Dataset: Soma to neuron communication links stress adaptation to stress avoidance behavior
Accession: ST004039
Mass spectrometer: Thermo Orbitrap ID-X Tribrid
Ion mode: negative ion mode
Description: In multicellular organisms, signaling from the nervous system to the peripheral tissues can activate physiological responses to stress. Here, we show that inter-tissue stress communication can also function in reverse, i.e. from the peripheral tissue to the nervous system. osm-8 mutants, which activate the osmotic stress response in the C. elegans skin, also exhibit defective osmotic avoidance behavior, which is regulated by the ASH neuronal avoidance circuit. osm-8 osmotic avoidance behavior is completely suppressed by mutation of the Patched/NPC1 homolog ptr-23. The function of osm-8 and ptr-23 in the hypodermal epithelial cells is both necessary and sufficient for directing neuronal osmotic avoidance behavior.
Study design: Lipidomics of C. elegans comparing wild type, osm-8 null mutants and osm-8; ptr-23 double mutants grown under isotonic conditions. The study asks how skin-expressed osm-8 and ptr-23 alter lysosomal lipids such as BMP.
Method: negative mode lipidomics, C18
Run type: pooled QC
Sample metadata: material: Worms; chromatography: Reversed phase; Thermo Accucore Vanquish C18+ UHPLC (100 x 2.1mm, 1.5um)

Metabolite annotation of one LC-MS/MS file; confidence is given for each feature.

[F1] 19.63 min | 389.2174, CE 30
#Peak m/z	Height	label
369.283	3
59.014	100	C2H3O2-
-> Composition C19H33O8-; not identified further. Estimated probability 0.95.

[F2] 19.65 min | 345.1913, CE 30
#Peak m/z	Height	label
87.009	24	C3H3O3-
59.014	100	C2H3O2-
57.035	21	C3H5O-
-> Composition C17H29O7-; not identified further. Estimated probability 0.98.

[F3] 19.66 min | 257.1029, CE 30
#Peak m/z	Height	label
257.105	100	C12H17O6- precursor
159.906	49
87.009	78	C3H3O3-
59.014	52	C2H3O2-
-> Composition C12H17O6-; not identified further. Estimated probability 0.97.

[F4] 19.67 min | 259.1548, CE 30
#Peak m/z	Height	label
259.153	53	C13H23O5- precursor
200.859	73
186.776	24
143.072	35	C7H11O3-
121.029	31	C7H5O2-
87.009	100	C3H3O3-
59.014	62	C2H3O2-
-> Composition C13H23O5-; not identified further. Estimated probability 0.99.

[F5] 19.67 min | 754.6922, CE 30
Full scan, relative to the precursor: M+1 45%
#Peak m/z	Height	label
695.676	15
694.674	100	C44H88NO4- (C2H4O2 lost)
509.406	8
422.401	12	C27H52NO2-
371.273	8
367.357	10
295.265	10	C19H35O2-
259.043	7
-> [M+CH3COO]- of Cer 44:0;O3, C44H89NO4. Estimated probability 0.96.

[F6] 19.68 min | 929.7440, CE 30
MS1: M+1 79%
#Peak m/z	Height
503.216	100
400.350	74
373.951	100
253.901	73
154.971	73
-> No confident match or formula.

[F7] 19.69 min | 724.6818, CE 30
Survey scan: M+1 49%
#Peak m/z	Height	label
724.683	76	C45H90NO5- precursor
665.667	11
664.662	100	C43H86NO3- (C2H4O2 lost)
632.635	8	C42H82NO2- (C3H8O3 lost)
616.633	3
498.697	3
466.430	2
454.429	3
452.415	6
440.412	9
436.417	6
420.420	19	C28H54NO-
411.386	6
397.369	16	C25H49O3-
396.385	3
395.391	4
394.410	3
377.380	4
351.362	5
295.262	4
283.265	4
281.249	3
-> [M+CH3COO]- of Cer 43:0;O2, C43H87NO3. Estimated probability 0.97.

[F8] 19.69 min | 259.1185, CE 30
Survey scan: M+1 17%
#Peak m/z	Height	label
259.120	82	C12H19O6- precursor
239.180	21
200.859	36
143.072	28	C7H11O3-
87.008	100	C3H3O3-
81.099	21
59.014	65	C2H3O2-
57.035	21	C3H5O-
-> Composition C12H19O6-; not identified further. Estimated probability 0.99.

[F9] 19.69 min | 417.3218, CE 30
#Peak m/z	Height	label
176.786	8
110.015	7
92.903	7
59.014	100	C2H3O2-
-> Composition C23H45O6-; not identified further. Estimated probability 0.93.

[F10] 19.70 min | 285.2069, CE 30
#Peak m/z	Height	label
285.208	45	C16H29O4- precursor
267.197	21
170.095	18
121.029	84	C7H5O2-
59.014	100	C2H3O2-
-> Composition C16H29O4-; not identified further. Estimated probability 1.00.

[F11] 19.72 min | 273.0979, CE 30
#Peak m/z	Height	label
213.078	70
99.045	34	C5H7O2-
87.960	38
87.009	63	C3H3O3-
59.014	100	C2H3O2-
57.035	35	C3H5O-
-> Composition C12H17O7-; not identified further. Estimated probability 0.99.

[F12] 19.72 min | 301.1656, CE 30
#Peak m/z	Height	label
301.167	26	C15H25O6- precursor
121.030	82	C7H5O2-
111.079	23
87.009	29	C3H3O3-
59.014	100	C2H3O2-
-> Composition C15H25O6-; not identified further. Estimated probability 0.93.

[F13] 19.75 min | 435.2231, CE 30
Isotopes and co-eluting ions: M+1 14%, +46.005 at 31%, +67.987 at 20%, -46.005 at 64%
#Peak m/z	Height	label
255.232	86	C16H31O2-
120.915	58
99.045	56	C5H7O2-
87.009	67	C3H3O3-
59.014	100	C2H3O2-
57.035	55	C3H5O-
-> Tentative composition C20H35O10-. This ion alone may not settle the call. Estimated probability 0.80.

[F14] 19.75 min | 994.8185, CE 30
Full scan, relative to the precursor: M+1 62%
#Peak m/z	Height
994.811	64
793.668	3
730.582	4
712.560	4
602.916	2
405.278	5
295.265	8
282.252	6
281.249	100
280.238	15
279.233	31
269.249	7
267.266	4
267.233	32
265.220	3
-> No annotation.

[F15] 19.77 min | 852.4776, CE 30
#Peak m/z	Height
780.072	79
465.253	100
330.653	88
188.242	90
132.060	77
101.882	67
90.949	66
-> No annotation.

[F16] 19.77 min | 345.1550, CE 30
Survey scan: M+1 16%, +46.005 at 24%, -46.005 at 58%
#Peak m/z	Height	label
345.155	37	C16H25O8- precursor
87.009	42	C3H3O3-
64.066	21
59.014	100	C2H3O2-
-> Composition C16H25O8-; not identified further. Estimated probability 0.97.

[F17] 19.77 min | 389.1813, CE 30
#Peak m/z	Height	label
59.014	100	C2H3O2-
-> Composition C18H29O9-; not identified further. Estimated probability 0.91.

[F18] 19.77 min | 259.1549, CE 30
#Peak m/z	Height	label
259.156	70	C13H23O5- precursor
200.860	26
121.030	37	C7H5O2-
97.066	25	C6H9O-
87.009	100	C3H3O3-
59.014	54	C2H3O2-
-> Composition C13H23O5-; not identified further. Estimated probability 0.95.

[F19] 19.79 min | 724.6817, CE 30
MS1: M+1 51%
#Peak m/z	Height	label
665.664	10
664.661	100	C43H86NO3- (C2H4O2 lost)
632.635	8	C42H82NO2- (C3H8O3 lost)
616.642	5
436.416	3
420.420	17	C28H54NO-
395.389	3
392.389	5	C26H50NO-
377.378	4	C26H49O-
225.222	3
-> Composition C45H90NO5-; not identified further. Likely class: Sphingolipids. Estimated probability 1.00.

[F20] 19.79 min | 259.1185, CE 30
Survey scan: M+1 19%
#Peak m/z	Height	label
259.120	71	C12H19O6- precursor
200.859	19
143.072	21
99.045	21	C5H7O2-
87.009	100	C3H3O3-
59.014	56	C2H3O2-
-> Composition C12H19O6-; not identified further. Estimated probability 1.00.

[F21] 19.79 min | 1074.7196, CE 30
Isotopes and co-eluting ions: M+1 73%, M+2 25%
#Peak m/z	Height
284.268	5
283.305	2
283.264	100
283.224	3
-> No annotation.

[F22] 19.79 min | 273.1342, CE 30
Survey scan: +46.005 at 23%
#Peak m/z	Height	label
273.136	100	C13H21O6- precursor
213.076	42	C10H13O5- (C3H8O lost)
143.999	31
59.014	74	C2H3O2-
-> Composition C13H21O6-; not identified further. Estimated probability 0.90.

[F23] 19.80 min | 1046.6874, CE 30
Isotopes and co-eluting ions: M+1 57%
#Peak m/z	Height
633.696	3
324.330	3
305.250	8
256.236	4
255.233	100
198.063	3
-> No confident match or formula.

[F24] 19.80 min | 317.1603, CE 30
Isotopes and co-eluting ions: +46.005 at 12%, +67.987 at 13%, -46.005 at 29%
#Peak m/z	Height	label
235.978	18
220.098	17
113.060	21	C6H9O2-
99.045	37	C5H7O2-
90.997	19
87.009	32	C3H3O3-
59.014	100	C2H3O2-
58.939	16
57.035	20	C3H5O-
-> Composition C15H25O7-; not identified further. Estimated probability 0.92.

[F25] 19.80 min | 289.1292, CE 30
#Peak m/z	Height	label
289.130	6	C13H21O7- precursor
228.975	14
204.975	10
194.994	3
168.900	3
146.001	4
105.002	4
60.017	11
59.014	100	C2H3O2-
-> Composition C13H21O7-; not identified further. This ion alone may not settle the call. Estimated probability 0.91.
